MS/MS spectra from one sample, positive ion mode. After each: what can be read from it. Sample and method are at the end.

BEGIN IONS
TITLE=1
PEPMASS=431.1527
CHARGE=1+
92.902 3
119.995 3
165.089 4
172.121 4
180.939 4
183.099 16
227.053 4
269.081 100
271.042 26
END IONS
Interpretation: Unassigned. Observed at 573 s.

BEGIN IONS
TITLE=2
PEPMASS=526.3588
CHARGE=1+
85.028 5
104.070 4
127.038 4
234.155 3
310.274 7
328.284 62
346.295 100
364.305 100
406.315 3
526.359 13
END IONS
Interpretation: The ion is C25H52NO10+. Class: Fatty Acyls. (p = 0.96). Observed at 574 s.
Annotated peaks: m/z 526.359 C25H52NO10+ (precursor); m/z 364.305 C19H42NO5+; m/z 346.295 C19H40NO4+; m/z 328.284 C19H38NO3+; m/z 85.028 C4H5O2+

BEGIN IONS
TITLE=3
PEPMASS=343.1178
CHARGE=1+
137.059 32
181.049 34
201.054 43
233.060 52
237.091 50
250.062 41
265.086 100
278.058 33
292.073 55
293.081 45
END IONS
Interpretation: C19H19O6+; most likely C19H18O6 as [M+H]+. No structure assigned. (p = 0.99). Observed at 576 s.
Candidates for C19H18O6 [M+H]+, with the chance of each: Decarboxylated 8,5'-diferulic acid, COc1cc(C=Cc2cc(C=CC(=O)O)cc(OC)c2O)ccc1O, p=14%; COc1cc(C=Cc2cc(O)c(OC)cc2C=CC(=O)O)ccc1O, p=8%; other, p=78%
Annotated peaks: m/z 293.081 C18H13O4+; m/z 292.073 C18H12O4+•; m/z 265.086 C17H13O3+; m/z 250.062 C16H10O3+•; m/z 237.091 C16H13O2+; m/z 233.060 C16H9O2+; m/z 201.054 C12H9O3+; m/z 181.049 C9H9O4+; m/z 137.059 C8H9O2+

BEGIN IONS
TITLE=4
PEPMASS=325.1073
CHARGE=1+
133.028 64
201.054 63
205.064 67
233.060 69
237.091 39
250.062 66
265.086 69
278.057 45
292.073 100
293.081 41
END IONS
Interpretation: The ion is C19H17O5+. (p = 1.00). Observed at 578 s.
Candidates, with the chance of each: COc1cc(-c2cc3cc(C=CC=O)cc(OC)c3o2)ccc1O as [M+H]+, p=10%; Decarboxylated 8,5'-diferulic acid, COc1cc(C=Cc2cc(C=CC(=O)O)cc(OC)c2O)ccc1O as [M+H-H2O]+, p=5%; other, p=85%
Annotated peaks: m/z 292.073 C18H12O4+•; m/z 278.057 C17H10O4+•; m/z 265.086 C17H13O3+; m/z 250.062 C16H10O3+•; m/z 237.091 C16H13O2+; m/z 233.060 C16H9O2+; m/z 205.064 C15H9O+; m/z 201.054 C12H9O3+; m/z 133.028 C8H5O2+

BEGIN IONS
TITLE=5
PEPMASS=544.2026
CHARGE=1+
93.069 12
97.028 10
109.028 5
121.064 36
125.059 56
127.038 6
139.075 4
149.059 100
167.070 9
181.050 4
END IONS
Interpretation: C24H34NO13+; most likely C24H30O13 as [M+NH4]+. No structure assigned. (p = 0.99). Observed at 579 s.
Annotated peaks: m/z 167.070 C9H11O3+; m/z 149.059 C9H9O2+; m/z 139.075 C8H11O2+; m/z 127.038 C6H7O3+; m/z 125.059 C7H9O2+; m/z 121.064 C8H9O+; m/z 109.028 C6H5O2+; m/z 97.028 C5H5O2+; m/z 93.069 C7H9+

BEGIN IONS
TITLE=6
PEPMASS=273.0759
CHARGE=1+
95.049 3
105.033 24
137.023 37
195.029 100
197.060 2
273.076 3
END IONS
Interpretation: C15H13O5+; most likely C15H12O5 as [M+H]+. No structure assigned. Class: Benzene and substituted derivatives. (p = 1.00). Observed at 582 s.
Candidates for C15H12O5 [M+H]+, with the chance of each: 2-(4-benzoyl-3-hydroxyphenoxy)acetic acid, O=C(O)COc1ccc(C(=O)c2ccccc2)c(O)c1 (in silico), p=18%; 1-(2-benzoyl-3,5-dihydroxyphenyl)-2-hydroxyethanone, O=C(CO)c1cc(O)cc(O)c1C(=O)c1ccccc1, p=11%; other, p=71%
Annotated peaks: m/z 273.076 C15H13O5+ (precursor); m/z 195.029 C9H7O5+; m/z 137.023 C7H5O3+; m/z 105.033 C7H5O+

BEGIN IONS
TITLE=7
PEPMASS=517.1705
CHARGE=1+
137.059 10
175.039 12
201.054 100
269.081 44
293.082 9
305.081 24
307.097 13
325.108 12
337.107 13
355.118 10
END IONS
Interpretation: The ion is C26H29O11+. (p = 0.96). Observed at 582 s.
Annotated peaks: m/z 269.081 C16H13O4+; m/z 201.054 C12H9O3+; m/z 175.039 C10H7O3+; m/z 137.059 C8H9O2+

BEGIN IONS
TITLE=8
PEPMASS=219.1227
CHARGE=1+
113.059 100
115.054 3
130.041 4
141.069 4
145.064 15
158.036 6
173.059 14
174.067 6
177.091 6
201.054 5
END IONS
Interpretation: C10H19O5+; most likely C10H18O5 as [M+H]+. No structure assigned. (p = 0.96). Observed at 583 s.
Candidates for C10H18O5 [M+H]+, with the chance of each: 2-[2-(2-hydroxyethoxy)ethoxy]ethyl 2-methylprop-2-enoate, C=C(C)C(=O)OCCOCCOCCO, p=9%; O=C(OCCOCCOCCO)C1CC1 (in silico), p=5%; other, p=86%
Annotated peaks: m/z 113.059 C6H9O2+

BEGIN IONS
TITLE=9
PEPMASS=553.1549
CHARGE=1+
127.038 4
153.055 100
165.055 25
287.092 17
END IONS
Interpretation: The ion is C25H29O14+. Class: Flavonoids. (p = 1.00). Observed at 584 s.
Annotated peaks: m/z 165.055 C9H9O3+; m/z 153.055 C8H9O3+; m/z 127.038 C6H7O3+

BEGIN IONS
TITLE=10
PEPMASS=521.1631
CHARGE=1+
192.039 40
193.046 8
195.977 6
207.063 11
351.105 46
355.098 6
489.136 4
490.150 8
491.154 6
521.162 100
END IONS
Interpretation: C23H30NaO12+; most likely C23H30O12 as [M+Na]+. No structure assigned. Class: Organooxygen compounds. (p = 0.95). Observed at 588 s.
Annotated peaks: m/z 521.162 C23H30NaO12+ (precursor); m/z 489.136 C22H26NaO11+; m/z 355.098 C14H20NaO9+; m/z 351.105 C17H19O8+; m/z 193.046 C8H10NaO4+; m/z 192.039 C8H9NaO4+•

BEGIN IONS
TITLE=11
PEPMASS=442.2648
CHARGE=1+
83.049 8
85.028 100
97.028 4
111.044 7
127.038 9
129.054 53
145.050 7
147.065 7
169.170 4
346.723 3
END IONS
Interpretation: C19H40NO10+; most likely C19H36O10 as [M+NH4]+. No structure assigned. Class: Fatty Acyls. (p = 0.99). Observed at 589 s.
Annotated peaks: m/z 147.065 C6H11O4+; m/z 145.050 C6H9O4+; m/z 129.054 C6H9O3+; m/z 127.038 C6H7O3+; m/z 111.044 C6H7O2+; m/z 97.028 C5H5O2+; m/z 85.028 C4H5O2+; m/z 83.049 C5H7O+

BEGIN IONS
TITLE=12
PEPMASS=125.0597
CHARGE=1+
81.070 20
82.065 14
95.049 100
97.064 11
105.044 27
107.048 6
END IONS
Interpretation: C7H9O2+; most likely C7H8O2 as [M+H]+. No structure assigned. (p = 1.00). Observed at 590 s.
Candidates for C7H8O2 [M+H]+, with the chance of each: 3-hydroxybenzyl alcohol, OCc1cccc(O)c1, p=22%; Gastrodigenin, OCc1ccc(O)cc1, p=10%; Salicyl alcohol, OCc1ccccc1O, p=7%; 4,5-dihydrooxepine-4-carbaldehyde, O=CC1C=COC=CC1, p=4%; other, p=57%
Annotated peaks: m/z 97.064 C6H9O+; m/z 95.049 C6H7O+; m/z 81.070 C6H9+

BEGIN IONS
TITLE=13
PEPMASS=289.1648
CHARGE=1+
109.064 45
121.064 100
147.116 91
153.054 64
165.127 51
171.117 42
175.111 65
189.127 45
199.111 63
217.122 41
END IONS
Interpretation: C14H25O6+; most likely C14H24O6 as [M+H]+. No structure assigned. (p = 0.93). Observed at 591 s.
Candidates for C14H24O6 [M+H]+, with the chance of each: 3,10-dihydroxy-4,9-dimethyldodec-6-enedioic acid, CC(CC=CCC(C)C(O)CC(=O)O)C(O)CC(=O)O, p=29%; other, p=71%
Annotated peaks: m/z 217.122 C14H17O2+; m/z 199.111 C14H15O+; m/z 189.127 C13H17O+; m/z 175.111 C12H15O+; m/z 171.117 C13H15+; m/z 165.127 C11H17O+; m/z 153.054 C8H9O3+; m/z 147.116 C11H15+; m/z 121.064 C8H9O+; m/z 109.064 C7H9O+

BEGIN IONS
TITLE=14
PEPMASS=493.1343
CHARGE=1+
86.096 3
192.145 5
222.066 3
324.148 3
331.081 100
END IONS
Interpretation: The ion is C23H25O12+. Class: Flavonoids. (p = 1.00). Observed at 591 s.
Annotated peaks: m/z 331.081 C17H15O7+

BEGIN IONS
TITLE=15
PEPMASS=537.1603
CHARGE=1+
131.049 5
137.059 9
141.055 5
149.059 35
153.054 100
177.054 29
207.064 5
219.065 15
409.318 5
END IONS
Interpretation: C25H29O13+; most likely C25H28O13 as [M+H]+. No structure assigned. (p = 0.93). Observed at 592 s.
Annotated peaks: m/z 219.065 C12H11O4+; m/z 207.064 C11H11O4+; m/z 177.054 C10H9O3+; m/z 153.054 C8H9O3+; m/z 149.059 C9H9O2+; m/z 141.055 C7H9O3+; m/z 137.059 C8H9O2+; m/z 131.049 C9H7O+

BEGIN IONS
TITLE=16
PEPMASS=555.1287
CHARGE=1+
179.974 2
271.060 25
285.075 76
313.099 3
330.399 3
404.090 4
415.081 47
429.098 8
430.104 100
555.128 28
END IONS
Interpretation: Unknown. Observed at 593 s.

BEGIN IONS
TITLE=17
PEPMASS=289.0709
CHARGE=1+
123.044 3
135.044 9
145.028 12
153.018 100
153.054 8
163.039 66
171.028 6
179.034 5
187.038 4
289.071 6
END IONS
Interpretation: Putatively Eriodictyol (C15H12O6, [M+H]+): O=C1CC(c2ccc(O)c(O)c2)Oc2cc(O)cc(O)c21 Ambiguous: O=C1c2cc(O)cc(O)c2OCC1c1ccc(O)c(O)c1 fits too. Belongs to Phenylpropanoids and polyketides / Flavonoids. Observed at 595 s.
Annotated peaks: m/z 289.071 C15H13O6+ (precursor); m/z 187.038 C11H7O3+; m/z 179.034 C9H7O4+; m/z 171.028 C7H7O5+; m/z 163.039 C9H7O3+; m/z 153.018 C7H5O4+; m/z 145.028 C9H5O2+; m/z 135.044 C8H7O2+; m/z 123.044 C7H7O2+

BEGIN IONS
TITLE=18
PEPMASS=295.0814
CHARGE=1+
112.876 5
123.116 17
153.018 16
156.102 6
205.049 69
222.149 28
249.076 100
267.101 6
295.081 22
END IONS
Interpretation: C14H15O7+; most likely C14H14O7 as [M+H]+. No structure assigned. Class: Benzopyrans. (p = 0.96). Observed at 596 s.
Candidates for C14H14O7 [M+H]+, with the chance of each: O=C(O)C(O)CCCc1cc(=O)c2c(O)cc(O)cc2o1 (in silico), p=15%; other, p=85%
Annotated peaks: m/z 295.081 C14H15O7+ (precursor); m/z 249.076 C13H13O5+; m/z 205.049 C11H9O4+; m/z 153.018 C7H5O4+

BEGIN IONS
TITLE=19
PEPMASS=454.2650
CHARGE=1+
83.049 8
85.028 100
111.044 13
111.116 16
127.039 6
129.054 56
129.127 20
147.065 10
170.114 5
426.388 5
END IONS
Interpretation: C20H40NO10+; most likely C20H36O10 as [M+NH4]+. No structure assigned. Class: Fatty Acyls. (p = 0.99). Observed at 598 s.
Candidates for C20H36O10 [M+NH4]+, with the chance of each: C=CC(CCCCC)OC1OC(COC2OC(C)C(O)C(O)C2O)C(O)C(O)C1O, p=19%; other, p=81%
Annotated peaks: m/z 147.065 C6H11O4+; m/z 129.127 C8H17O+; m/z 129.054 C6H9O3+; m/z 127.039 C6H7O3+; m/z 111.116 C8H15+; m/z 111.044 C6H7O2+; m/z 85.028 C4H5O2+; m/z 83.049 C5H7O+

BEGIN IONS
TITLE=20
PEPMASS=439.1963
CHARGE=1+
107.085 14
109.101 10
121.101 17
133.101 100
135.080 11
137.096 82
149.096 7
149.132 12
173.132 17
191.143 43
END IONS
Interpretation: The ion is C22H31O9+. (p = 0.94). Observed at 600 s.
Annotated peaks: m/z 191.143 C13H19O+; m/z 173.132 C13H17+; m/z 149.132 C11H17+; m/z 149.096 C10H13O+; m/z 137.096 C9H13O+; m/z 135.080 C9H11O+; m/z 133.101 C10H13+; m/z 121.101 C9H13+; m/z 109.101 C8H13+; m/z 107.085 C8H11+

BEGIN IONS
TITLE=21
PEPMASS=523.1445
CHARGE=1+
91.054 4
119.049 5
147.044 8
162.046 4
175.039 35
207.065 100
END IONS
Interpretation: The ion is C24H27O13+. Class: Organooxygen compounds. (p = 0.99). Observed at 603 s.
Annotated peaks: m/z 207.065 C11H11O4+; m/z 175.039 C10H7O3+; m/z 147.044 C9H7O2+; m/z 119.049 C8H7O+; m/z 91.054 C7H7+

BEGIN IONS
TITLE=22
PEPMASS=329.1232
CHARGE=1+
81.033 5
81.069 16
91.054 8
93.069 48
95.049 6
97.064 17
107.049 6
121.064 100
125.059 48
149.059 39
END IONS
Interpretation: The ion is C15H21O8+. Class: Prenol lipids. (p = 1.00). Observed at 604 s.
Candidates for C15H22O9 [M+H-H2O]+, with the chance of each: aucubin, OCC1=CC(O)C2C=COC(OC3OC(CO)C(O)C(O)C3O)C12, p=49%; other, p=51%
Annotated peaks: m/z 149.059 C9H9O2+; m/z 125.059 C7H9O2+; m/z 121.064 C8H9O+; m/z 107.049 C7H7O+; m/z 97.064 C6H9O+; m/z 95.049 C6H7O+; m/z 93.069 C7H9+; m/z 91.054 C7H7+; m/z 81.069 C6H9+; m/z 81.033 C5H5O+

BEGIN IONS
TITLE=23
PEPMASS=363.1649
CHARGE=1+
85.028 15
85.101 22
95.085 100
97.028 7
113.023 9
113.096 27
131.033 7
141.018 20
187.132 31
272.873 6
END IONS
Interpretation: The ion is C16H27O9+. (p = 1.00). Observed at 605 s.
Annotated peaks: m/z 187.132 C10H19O3+; m/z 141.018 C6H5O4+; m/z 131.033 C5H7O4+; m/z 113.096 C7H13O+; m/z 113.023 C5H5O3+; m/z 97.028 C5H5O2+; m/z 95.085 C7H11+; m/z 85.101 C6H13+; m/z 85.028 C4H5O2+

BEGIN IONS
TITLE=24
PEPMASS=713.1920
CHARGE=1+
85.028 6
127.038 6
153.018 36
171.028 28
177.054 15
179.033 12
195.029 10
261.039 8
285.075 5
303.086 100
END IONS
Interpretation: The ion is C31H37O19+. Class: Flavonoids. (p = 0.98). Observed at 607 s.
Annotated peaks: m/z 303.086 C16H15O6+; m/z 285.075 C16H13O5+; m/z 261.039 C13H9O6+; m/z 195.029 C9H7O5+; m/z 179.033 C9H7O4+; m/z 177.054 C10H9O3+; m/z 171.028 C7H7O5+; m/z 153.018 C7H5O4+; m/z 127.038 C6H7O3+; m/z 85.028 C4H5O2+

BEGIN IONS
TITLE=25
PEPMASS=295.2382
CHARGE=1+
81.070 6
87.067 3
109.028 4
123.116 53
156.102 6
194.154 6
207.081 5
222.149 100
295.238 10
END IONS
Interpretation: C17H31N2O2+; most likely C17H30N2O2 as [M+H]+. No structure assigned. (p = 0.99). Observed at 610 s.
Candidates for C17H30N2O2 [M+H]+, with the chance of each: CC1(C)CC(N2C(=O)CC(C(C)(C)C)C2=O)CC(C)(C)N1, p=7%; CCC(C)C1CC(=O)N(C2CC(C)(C)NC(C)(C)C2)C1=O, p=5%; CCCCC1CC(=O)N(C2CC(C)(C)NC(C)(C)C2)C1=O, p=4%; CC(C)CC1CC(=O)N(C2CC(C)(C)NC(C)(C)C2)C1=O, p=3%; other, p=81%
Annotated peaks: m/z 295.238 C17H31N2O2+ (precursor); m/z 222.149 C13H20NO2+; m/z 194.154 C12H20NO+; m/z 156.102 C8H14NO2+; m/z 123.116 C9H15+; m/z 109.028 C6H5O2+; m/z 81.070 C6H9+

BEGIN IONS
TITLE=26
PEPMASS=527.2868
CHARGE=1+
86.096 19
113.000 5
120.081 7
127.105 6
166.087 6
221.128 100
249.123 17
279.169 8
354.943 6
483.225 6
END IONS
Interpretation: C28H39N4O6+; most likely C28H38N4O6 as [M+H]+. No structure assigned. Class: Polypeptides. (p = 0.99). Observed at 613 s.
Candidates for C28H38N4O6 [M+H]+, with the chance of each: CC(C)CC(NC(=O)C(Cc1ccccc1)NC(=O)C(N)C(C)O)C(=O)NC(Cc1ccccc1)C(=O)O (in silico), p=9%; CCC(C)C(NC(=O)C(Cc1ccccc1)NC(=O)C(N)C(C)O)C(=O)NC(Cc1ccccc1)C(=O)O (in silico), p=8%; other, p=83%
Annotated peaks: m/z 279.169 C15H23N2O3+; m/z 249.123 C13H17N2O3+; m/z 221.128 C12H17N2O2+; m/z 120.081 C8H10N+; m/z 86.096 C5H12N+

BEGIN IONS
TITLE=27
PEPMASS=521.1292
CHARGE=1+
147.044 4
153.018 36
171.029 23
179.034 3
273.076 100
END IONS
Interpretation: The ion is C24H25O13+. Class: Flavonoids. (p = 1.00). Observed at 615 s.
Annotated peaks: m/z 273.076 C15H13O5+; m/z 171.029 C7H7O5+; m/z 153.018 C7H5O4+; m/z 147.044 C9H7O2+

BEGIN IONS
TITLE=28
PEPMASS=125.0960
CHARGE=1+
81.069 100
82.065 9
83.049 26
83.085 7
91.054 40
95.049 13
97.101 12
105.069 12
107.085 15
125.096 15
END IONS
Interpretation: C8H13O+; most likely C8H12O as [M+H]+. No structure assigned. (p = 0.92). Observed at 617 s.
Candidates for C8H12O [M+H]+, with the chance of each: 3,4-dimethyl-2-methylidenecyclopentan-1-one, C=C1C(=O)CC(C)C1C, p=6%; 4,4-dimethyl-2-methylidenecyclopentan-1-one, C=C1CC(C)(C)CC1=O, p=4%; other, p=90%
Annotated peaks: m/z 125.096 C8H13O+ (precursor); m/z 107.085 C8H11+; m/z 97.101 C7H13+; m/z 95.049 C6H7O+; m/z 91.054 C7H7+; m/z 83.085 C6H11+; m/z 83.049 C5H7O+; m/z 81.069 C6H9+

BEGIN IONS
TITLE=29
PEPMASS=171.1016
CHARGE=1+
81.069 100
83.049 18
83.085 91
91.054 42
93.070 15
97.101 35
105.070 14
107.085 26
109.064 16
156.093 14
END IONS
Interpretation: The ion is C9H15O3+. (p = 1.00). Observed at 618 s.
Annotated peaks: m/z 109.064 C7H9O+; m/z 107.085 C8H11+; m/z 105.070 C8H9+; m/z 97.101 C7H13+; m/z 93.070 C7H9+; m/z 91.054 C7H7+; m/z 83.085 C6H11+; m/z 83.049 C5H7O+; m/z 81.069 C6H9+

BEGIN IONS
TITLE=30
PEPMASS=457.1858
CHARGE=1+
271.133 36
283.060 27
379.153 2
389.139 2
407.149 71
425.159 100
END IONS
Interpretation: The ion is C25H29O8+. (p = 0.97). Observed at 621 s.
Annotated peaks: m/z 425.159 C24H25O7+; m/z 407.149 C24H23O6+; m/z 283.060 C16H11O5+; m/z 271.133 C17H19O3+

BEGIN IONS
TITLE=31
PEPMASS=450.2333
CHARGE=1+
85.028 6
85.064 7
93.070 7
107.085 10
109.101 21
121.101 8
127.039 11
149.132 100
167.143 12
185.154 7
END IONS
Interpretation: C20H36NO10+; most likely C20H32O10 as [M+NH4]+. No structure assigned. (p = 0.98). Observed at 623 s.
Annotated peaks: m/z 185.154 C11H21O2+; m/z 167.143 C11H19O+; m/z 149.132 C11H17+; m/z 127.039 C6H7O3+; m/z 121.101 C9H13+; m/z 109.101 C8H13+; m/z 107.085 C8H11+; m/z 93.070 C7H9+; m/z 85.064 C5H9O+; m/z 85.028 C4H5O2+

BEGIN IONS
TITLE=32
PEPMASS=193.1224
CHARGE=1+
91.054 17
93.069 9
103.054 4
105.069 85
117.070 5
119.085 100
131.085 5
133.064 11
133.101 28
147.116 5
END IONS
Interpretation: C12H17O2+; most likely C12H16O2 as [M+H]+. No structure assigned. (p = 0.94). Observed at 624 s.
Annotated peaks: m/z 147.116 C11H15+; m/z 133.101 C10H13+; m/z 133.064 C9H9O+; m/z 131.085 C10H11+; m/z 119.085 C9H11+; m/z 117.070 C9H9+; m/z 105.069 C8H9+; m/z 93.069 C7H9+; m/z 91.054 C7H7+

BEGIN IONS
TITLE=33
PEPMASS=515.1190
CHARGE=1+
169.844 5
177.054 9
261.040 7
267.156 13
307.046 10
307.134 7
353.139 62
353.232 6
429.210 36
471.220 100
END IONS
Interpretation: Unassigned. Observed at 626 s.

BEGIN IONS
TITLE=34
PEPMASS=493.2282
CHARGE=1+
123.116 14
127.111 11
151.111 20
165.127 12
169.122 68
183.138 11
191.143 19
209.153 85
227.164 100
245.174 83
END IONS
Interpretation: The ion is C22H37O12+. (p = 0.96). Observed at 628 s.
Annotated peaks: m/z 245.174 C13H25O4+; m/z 227.164 C13H23O3+; m/z 209.153 C13H21O2+; m/z 191.143 C13H19O+; m/z 183.138 C11H19O2+; m/z 169.122 C10H17O2+; m/z 165.127 C11H17O+; m/z 151.111 C10H15O+; m/z 127.111 C8H15O+; m/z 123.116 C9H15+

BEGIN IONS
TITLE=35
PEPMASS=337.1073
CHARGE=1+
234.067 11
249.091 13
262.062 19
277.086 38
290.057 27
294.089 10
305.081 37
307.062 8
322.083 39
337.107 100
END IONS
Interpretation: The ion is C20H17O5+. (p = 1.00). Observed at 631 s.
Candidates for C20H18O6 [M+H-H2O]+, with the chance of each: 3-Hydroxyterphenyllin, COc1cc(-c2ccc(O)cc2)c(OC)c(O)c1-c1ccc(O)c(O)c1, p=28%; other, p=72%
Annotated peaks: m/z 337.107 C20H17O5+ (precursor); m/z 322.083 C19H14O5+•; m/z 290.057 C18H10O4+•; m/z 277.086 C18H13O3+; m/z 262.062 C17H10O3+•; m/z 249.091 C17H13O2+; m/z 234.067 C16H10O2+•

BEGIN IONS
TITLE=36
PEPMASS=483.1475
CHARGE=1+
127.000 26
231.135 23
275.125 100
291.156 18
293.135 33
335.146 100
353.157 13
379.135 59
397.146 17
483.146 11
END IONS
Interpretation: C20H28NaO12+; most likely C20H28O12 as [M+Na]+. No structure assigned. (p = 0.98). Observed at 631 s.
Annotated peaks: m/z 483.146 C20H28NaO12+ (precursor); m/z 397.146 C17H26NaO9+; m/z 379.135 C17H24NaO8+; m/z 353.157 C16H26NaO7+; m/z 335.146 C16H24NaO6+; m/z 293.135 C14H22NaO5+; m/z 291.156 C15H24NaO4+; m/z 275.125 C14H20NaO4+; m/z 231.135 C13H20NaO2+; m/z 127.000 C3H4NaO4+

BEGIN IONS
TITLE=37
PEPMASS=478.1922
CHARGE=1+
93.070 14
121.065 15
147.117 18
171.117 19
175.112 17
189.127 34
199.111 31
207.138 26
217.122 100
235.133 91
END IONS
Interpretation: Tentative composition C20H32NO12+. (p = 0.73). Observed at 631 s.
Annotated peaks: m/z 235.133 C14H19O3+; m/z 217.122 C14H17O2+; m/z 207.138 C13H19O2+; m/z 199.111 C14H15O+; m/z 189.127 C13H17O+; m/z 175.112 C12H15O+; m/z 171.117 C13H15+; m/z 147.117 C11H15+; m/z 121.065 C8H9O+; m/z 93.070 C7H9+

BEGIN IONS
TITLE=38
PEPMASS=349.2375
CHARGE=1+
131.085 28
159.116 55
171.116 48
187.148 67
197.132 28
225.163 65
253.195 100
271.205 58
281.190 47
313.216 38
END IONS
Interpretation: The ion is C21H33O4+. (p = 1.00). Observed at 631 s.
Annotated peaks: m/z 281.190 C20H25O+; m/z 271.205 C19H27O+; m/z 253.195 C19H25+; m/z 187.148 C14H19+; m/z 171.116 C13H15+; m/z 159.116 C12H15+; m/z 131.085 C10H11+

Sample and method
Organism or sample type: Sorghum bicolor
Mass spectrometer: Orbitrap Fusion
Study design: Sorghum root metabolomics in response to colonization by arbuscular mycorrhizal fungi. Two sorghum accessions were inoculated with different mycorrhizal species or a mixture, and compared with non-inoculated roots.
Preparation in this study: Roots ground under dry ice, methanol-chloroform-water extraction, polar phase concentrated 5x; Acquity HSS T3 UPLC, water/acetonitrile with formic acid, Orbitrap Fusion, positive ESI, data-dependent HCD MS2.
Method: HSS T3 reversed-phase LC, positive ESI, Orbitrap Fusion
Strain: accession PI29
Material: root
Dataset: Sorghum Root Metabolomics
